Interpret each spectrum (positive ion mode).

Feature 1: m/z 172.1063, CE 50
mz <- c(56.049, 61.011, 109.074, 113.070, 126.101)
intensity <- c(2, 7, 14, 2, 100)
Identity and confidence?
Not annotated. Retention time: 302 s.

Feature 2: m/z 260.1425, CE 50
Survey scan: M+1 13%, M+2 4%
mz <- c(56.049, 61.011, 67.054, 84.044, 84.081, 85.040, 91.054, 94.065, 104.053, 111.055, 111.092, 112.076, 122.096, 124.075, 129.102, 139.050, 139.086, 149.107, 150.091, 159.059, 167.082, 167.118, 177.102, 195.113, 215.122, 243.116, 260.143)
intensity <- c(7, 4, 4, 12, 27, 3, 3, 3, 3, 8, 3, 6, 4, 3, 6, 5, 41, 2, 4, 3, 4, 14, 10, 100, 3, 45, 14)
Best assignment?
Ion C11H22N3O2S+, likely [M+H]+ of C11H21N3O2S; structure open. Confidence 0.87. Retention time: 314 s.
Peak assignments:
56.049 = C3H6N+
67.054 = C5H7+ loss of C6H15N3O2S
84.044 = C4H6NO+ loss of C7H16N2OS
84.081 = C5H10N+ loss of C6H12N2O2S
111.055 = C5H7N2O+ loss of C6H15NOS
112.076 = C6H10NO+ loss of C5H12N2OS
129.102 = C6H13N2O+ loss of C5H9NOS
139.050 = C6H7N2O2+ loss of C5H15NS
139.086 = C7H11N2O+ loss of C4H11NOS
150.091 = C9H12NO+ loss of C2H10N2OS
167.118 = C9H15N2O+ loss of C2H7NOS
177.102 = C10H13N2O+ loss of CH9NOS
195.113 = C10H15N2O2+ loss of CH7NS
243.116 = C11H19N2O2S+ loss of NH3
260.143 = C11H22N3O2S+ (precursor)

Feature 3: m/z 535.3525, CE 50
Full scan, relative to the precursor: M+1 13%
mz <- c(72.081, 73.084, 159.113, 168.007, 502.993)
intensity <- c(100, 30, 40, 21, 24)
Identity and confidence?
No annotation. Retention time: 322 s.

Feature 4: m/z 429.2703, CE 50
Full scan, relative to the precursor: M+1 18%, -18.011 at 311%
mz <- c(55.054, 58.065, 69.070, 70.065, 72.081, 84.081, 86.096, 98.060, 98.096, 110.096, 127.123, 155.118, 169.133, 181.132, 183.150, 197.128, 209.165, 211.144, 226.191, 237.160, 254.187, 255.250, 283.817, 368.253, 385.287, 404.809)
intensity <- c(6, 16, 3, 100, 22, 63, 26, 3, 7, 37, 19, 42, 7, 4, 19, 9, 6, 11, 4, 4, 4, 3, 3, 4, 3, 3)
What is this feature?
Ion C20H37N4O6+, likely [M+H]+ of C20H36N4O6; structure open. Confidence 0.95. Retention time: 323 s.
Peak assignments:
55.054 = C4H7+
58.065 = C3H8N+
70.065 = C4H8N+
72.081 = C4H10N+
84.081 = C5H10N+
86.096 = C5H12N+
98.096 = C6H12N+
110.096 = C7H12N+
127.123 = C7H15N2+
155.118 = C8H15N2O+
169.133 = C9H17N2O+
183.150 = C10H19N2O+
197.128 = C10H17N2O2+
209.165 = C12H21N2O+
211.144 = C11H19N2O2+
226.191 = C12H24N3O+
237.160 = C13H21N2O2+ loss of C7H16N2O4
254.187 = C13H24N3O2+ loss of C7H13NO4

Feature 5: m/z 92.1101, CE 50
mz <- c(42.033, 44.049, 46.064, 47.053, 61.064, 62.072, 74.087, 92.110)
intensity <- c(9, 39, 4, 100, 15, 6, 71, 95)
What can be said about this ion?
No annotation. Retention time: 325 s.

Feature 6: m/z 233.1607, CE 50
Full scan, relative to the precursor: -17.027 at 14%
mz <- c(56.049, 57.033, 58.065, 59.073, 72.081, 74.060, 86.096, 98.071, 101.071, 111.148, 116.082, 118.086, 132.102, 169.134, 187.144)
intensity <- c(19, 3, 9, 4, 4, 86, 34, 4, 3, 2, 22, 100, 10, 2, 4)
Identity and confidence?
Ion formula C9H21N4O3+; adduct and structure open. Confidence 0.93. Retention time: 330 s.
Peak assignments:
56.049 = C3H6N+ loss of C6H15N3O3
58.065 = C3H8N+ loss of C6H13N3O3
74.060 = C3H8NO+ loss of C6H13N3O2
86.096 = C5H12N+ loss of C4H9N3O3
98.071 = C4H8N3+ loss of C5H13NO3
116.082 = C4H10N3O+ loss of C5H11NO2
118.086 = C5H12NO2+ loss of C4H9N3O
132.102 = C6H14NO2+ loss of C3H7N3O

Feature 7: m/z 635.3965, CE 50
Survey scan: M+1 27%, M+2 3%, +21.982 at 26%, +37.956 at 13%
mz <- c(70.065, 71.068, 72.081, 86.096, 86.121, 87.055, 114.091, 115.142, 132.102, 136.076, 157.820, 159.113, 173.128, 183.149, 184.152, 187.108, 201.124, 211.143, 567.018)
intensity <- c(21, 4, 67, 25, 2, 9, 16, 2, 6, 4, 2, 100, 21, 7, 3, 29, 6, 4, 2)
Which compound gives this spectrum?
Ion C28H55N6O10+, likely [2M+H]+ of C14H27N3O5; structure open. Another ion of the same compound would help confirm this. Confidence 0.90. Retention time: 330 s.
Peak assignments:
70.065 = C4H8N+
72.081 = C4H10N+
86.096 = C5H12N+
87.055 = C3H7N2O+
114.091 = C6H12NO+
132.102 = C6H14NO2+
136.076 = C8H10NO+
159.113 = C7H15N2O2+
173.128 = C8H17N2O2+
183.149 = C10H19N2O+
187.108 = C8H15N2O3+

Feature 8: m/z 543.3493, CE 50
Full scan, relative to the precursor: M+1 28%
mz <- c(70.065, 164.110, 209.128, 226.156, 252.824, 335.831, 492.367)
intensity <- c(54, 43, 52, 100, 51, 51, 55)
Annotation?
Unassigned. Retention time: 336 s.

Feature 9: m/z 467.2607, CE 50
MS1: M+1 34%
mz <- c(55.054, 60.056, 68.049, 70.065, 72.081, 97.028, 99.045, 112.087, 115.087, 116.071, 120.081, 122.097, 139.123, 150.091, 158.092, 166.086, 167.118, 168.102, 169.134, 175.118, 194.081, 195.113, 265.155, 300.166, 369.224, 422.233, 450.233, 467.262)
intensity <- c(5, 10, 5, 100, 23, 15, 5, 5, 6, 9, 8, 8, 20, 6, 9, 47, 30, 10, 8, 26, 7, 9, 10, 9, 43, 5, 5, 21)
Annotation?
Ion formula probably C21H35N6O6+. Confidence 0.69. Retention time: 336 s.
Peak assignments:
55.054 = C4H7+
68.049 = C4H6N+
70.065 = C4H8N+
72.081 = C4H10N+
97.028 = C5H5O2+
99.045 = C5H7O2+
112.087 = C5H10N3+
115.087 = C5H11N2O+
116.071 = C5H10NO2+
120.081 = C8H10N+
122.097 = C8H12N+
139.123 = C8H15N2+
150.091 = C9H12NO+
158.092 = C6H12N3O2+
166.086 = C9H12NO2+
167.118 = C9H15N2O+
168.102 = C9H14NO2+
169.134 = C9H17N2O+
175.118 = C6H15N4O2+
194.081 = C10H12NO3+
195.113 = C10H15N2O2+
265.155 = C14H21N2O3+
300.166 = C12H22N5O4+ loss of C9H13NO2
369.224 = C16H29N6O4+ loss of C5H6O2
467.262 = C21H35N6O6+ (precursor)

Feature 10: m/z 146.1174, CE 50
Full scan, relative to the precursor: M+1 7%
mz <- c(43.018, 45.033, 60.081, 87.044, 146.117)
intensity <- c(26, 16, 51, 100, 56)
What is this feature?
Ion formula C7H16NO2+; adduct and structure open. Confidence 1.00. Retention time: 357 s.
Peak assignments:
43.018 = C2H3O+ loss of C5H13NO
45.033 = C2H5O+ loss of C5H11NO
60.081 = C3H10N+ loss of C4H6O2
87.044 = C4H7O2+ loss of C3H9N
146.117 = C7H16NO2+ (precursor)

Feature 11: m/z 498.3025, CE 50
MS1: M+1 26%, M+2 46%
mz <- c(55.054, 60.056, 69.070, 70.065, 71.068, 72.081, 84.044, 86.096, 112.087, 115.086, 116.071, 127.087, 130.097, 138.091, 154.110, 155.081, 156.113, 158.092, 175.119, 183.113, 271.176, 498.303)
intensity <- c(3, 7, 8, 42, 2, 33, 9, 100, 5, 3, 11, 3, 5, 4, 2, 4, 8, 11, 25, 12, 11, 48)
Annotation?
Ion formula C22H40N7O6+; adduct and structure open. Confidence 0.97. Retention time: 360 s.
Peak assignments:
69.070 = C5H9+
70.065 = C4H8N+
72.081 = C4H10N+
84.044 = C4H6NO+
86.096 = C5H12N+
112.087 = C5H10N3+
116.071 = C5H10NO2+
130.097 = C5H12N3O+
155.081 = C7H11N2O2+
156.113 = C7H14N3O+
158.092 = C6H12N3O2+
175.119 = C6H15N4O2+
183.113 = C9H15N2O2+
271.176 = C12H23N4O3+
498.303 = C22H40N7O6+ (precursor)

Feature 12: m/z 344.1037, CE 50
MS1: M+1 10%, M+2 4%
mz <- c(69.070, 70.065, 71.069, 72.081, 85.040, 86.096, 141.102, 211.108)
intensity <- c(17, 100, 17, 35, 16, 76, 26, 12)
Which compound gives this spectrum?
Ion C12H23KN3O4S+, likely [M+K]+ of C12H23N3O4S; structure open. Another ion of the same compound would help confirm this. Confidence 0.90. Retention time: 365 s.
Peak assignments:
69.070 = C5H9+
70.065 = C4H8N+
72.081 = C4H10N+
85.040 = C3H5N2O+
86.096 = C5H12N+
141.102 = C7H13N2O+

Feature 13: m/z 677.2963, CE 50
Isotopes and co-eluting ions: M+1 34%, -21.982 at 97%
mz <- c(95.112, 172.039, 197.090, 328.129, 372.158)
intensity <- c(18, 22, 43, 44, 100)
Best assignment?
Not annotated. Retention time: 367 s.

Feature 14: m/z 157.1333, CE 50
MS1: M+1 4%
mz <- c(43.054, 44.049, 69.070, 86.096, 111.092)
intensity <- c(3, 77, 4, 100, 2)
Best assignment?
Ion C8H17N2O+, likely [M+H]+ of C8H16N2O; structure open. Confidence 0.88. Retention time: 370 s.
Chance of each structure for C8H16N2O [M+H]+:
2-amino-N-cyclopentylpropanamide, CC(N)C(=O)NC1CCCC1 (0.06)
2-amino-1-piperidin-1-ylpropan-1-one, CC(N)C(=O)N1CCCCC1 (0.04)
not listed (0.90)
Peak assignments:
44.049 = C2H6N+ loss of C6H11NO
69.070 = C5H9+ loss of C3H8N2O
86.096 = C5H12N+ loss of C3H5NO

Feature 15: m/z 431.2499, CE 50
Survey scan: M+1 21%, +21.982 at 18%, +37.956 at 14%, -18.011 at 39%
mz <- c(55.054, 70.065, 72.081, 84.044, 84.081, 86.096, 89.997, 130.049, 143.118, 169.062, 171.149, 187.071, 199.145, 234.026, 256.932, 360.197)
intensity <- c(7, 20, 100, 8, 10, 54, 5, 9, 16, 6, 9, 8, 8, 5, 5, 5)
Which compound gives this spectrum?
Ion C19H35N4O7+, likely [M+H]+ of C19H34N4O7; structure open. Confidence 0.92. Retention time: 381 s.
Peak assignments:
55.054 = C4H7+
70.065 = C4H8N+
72.081 = C4H10N+
84.044 = C4H6NO+
84.081 = C5H10N+
86.096 = C5H12N+
130.049 = C5H8NO3+
143.118 = C7H15N2O+
171.149 = C9H19N2O+
187.071 = C7H11N2O4+

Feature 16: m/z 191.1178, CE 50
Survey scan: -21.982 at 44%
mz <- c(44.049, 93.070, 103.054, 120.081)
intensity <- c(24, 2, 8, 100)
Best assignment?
Ion formula C11H15N2O+; adduct and structure open. Confidence 1.00. Retention time: 383 s.
Peak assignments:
44.049 = C2H6N+ loss of C9H9NO
103.054 = C8H7+ loss of C3H8N2O
120.081 = C8H10N+ loss of C3H5NO

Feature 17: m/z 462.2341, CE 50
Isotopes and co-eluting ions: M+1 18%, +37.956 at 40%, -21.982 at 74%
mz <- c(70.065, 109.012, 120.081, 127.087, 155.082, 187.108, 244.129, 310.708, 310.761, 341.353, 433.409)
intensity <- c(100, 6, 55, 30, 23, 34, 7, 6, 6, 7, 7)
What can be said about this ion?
Ion C22H32N5O6+, likely [M+H]+ of C22H31N5O6; structure open. Class: Polypeptides. Confidence 0.99. Retention time: 384 s.
Chance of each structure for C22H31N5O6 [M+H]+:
CC(NC(=O)C1CCCN1C(=O)CNC(=O)C(C)NC(=O)C(N)Cc1ccccc1)C(=O)O (in silico) (0.14)
CC(N)C(=O)NC(Cc1ccccc1)C(=O)NCC(=O)N1CCCC1C(=O)NC(C)C(=O)O (in silico) (0.07)
not listed (0.79)
Peak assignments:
70.065 = C4H8N+
120.081 = C8H10N+
127.087 = C6H11N2O+
155.082 = C7H11N2O2+
187.108 = C8H15N2O3+
244.129 = C10H18N3O4+

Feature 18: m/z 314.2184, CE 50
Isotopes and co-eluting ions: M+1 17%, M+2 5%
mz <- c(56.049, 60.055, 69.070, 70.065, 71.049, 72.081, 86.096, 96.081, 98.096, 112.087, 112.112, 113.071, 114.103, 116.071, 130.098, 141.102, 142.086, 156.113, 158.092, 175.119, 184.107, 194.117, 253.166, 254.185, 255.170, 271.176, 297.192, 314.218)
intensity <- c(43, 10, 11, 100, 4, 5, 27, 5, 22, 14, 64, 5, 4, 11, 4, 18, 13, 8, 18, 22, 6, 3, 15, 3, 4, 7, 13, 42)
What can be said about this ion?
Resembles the [M+H]+ spectrum of isoleucylarginine (CCC(C)C(N)C(=O)NC(CCCN=C(N)N)C(=O)O, m/z 288.2030); the precursor differs by +C2H2. (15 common, 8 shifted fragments) Likely C14H27N5O3, observed as [M+H]+. The formula is firmer than the structure. Retention time: 386 s.
Peak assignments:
69.070 = C5H9+
70.065 = C4H8N+
72.081 = C4H10N+
86.096 = C5H12N+
96.081 = C6H10N+
98.096 = C6H12N+
112.087 = C5H10N3+
112.112 = C7H14N+
113.071 = C5H9N2O+
114.103 = C5H12N3+
116.071 = C5H10NO2+ loss of C9H18N4O
130.098 = C5H12N3O+ loss of C9H16N2O2
141.102 = C7H13N2O+ loss of C7H15N3O2
142.086 = C7H12NO2+ loss of C7H16N4O
156.113 = C7H14N3O+ loss of C7H14N2O2
158.092 = C6H12N3O2+ loss of C8H16N2O
175.119 = C6H15N4O2+ loss of C8H13NO
184.107 = C8H14N3O2+ loss of C6H14N2O
253.166 = C12H21N4O2+ loss of C2H7NO
254.185 = C13H24N3O2+ loss of CH4N2O
271.176 = C12H23N4O3+ loss of C2H5N
314.218 = C14H28N5O3+ (precursor)

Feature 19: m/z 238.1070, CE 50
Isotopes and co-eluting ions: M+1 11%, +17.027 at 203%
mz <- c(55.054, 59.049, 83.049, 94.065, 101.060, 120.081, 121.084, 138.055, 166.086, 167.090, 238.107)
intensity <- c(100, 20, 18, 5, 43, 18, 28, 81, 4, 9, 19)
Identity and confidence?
Ion formula C12H16NO4+; adduct and structure open. Confidence 1.00. Retention time: 386 s.
Peak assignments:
55.054 = C4H7+ loss of C8H9NO4
59.049 = C3H7O+ loss of C9H9NO3
83.049 = C5H7O+ loss of C7H9NO3
94.065 = C6H8N+ loss of C6H8O4
101.060 = C5H9O2+ loss of C7H7NO2
120.081 = C8H10N+ loss of C4H6O4
138.055 = C7H8NO2+ loss of C5H8O2
238.107 = C12H16NO4+ (precursor)

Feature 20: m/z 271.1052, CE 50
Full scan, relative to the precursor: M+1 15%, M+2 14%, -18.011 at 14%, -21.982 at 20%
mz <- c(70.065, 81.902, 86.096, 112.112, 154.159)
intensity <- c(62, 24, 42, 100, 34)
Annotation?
Ion C10H20KN2O4+, likely [M+K]+ of C10H20N2O4; structure open. Another ion of the same compound would help confirm this. Confidence 0.92. Retention time: 386 s.
Peak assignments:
70.065 = C4H8N+
86.096 = C5H12N+ loss of C5H8KNO4
112.112 = C7H14N+ loss of C3H6KNO4

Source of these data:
Species: Escherichia coli
Acquired on: Thermo Orbitrap Exploris 240
Treatment: untreated growth control
Material: culture supernatant
Time: 0 h
Strain: clinical isolate
Data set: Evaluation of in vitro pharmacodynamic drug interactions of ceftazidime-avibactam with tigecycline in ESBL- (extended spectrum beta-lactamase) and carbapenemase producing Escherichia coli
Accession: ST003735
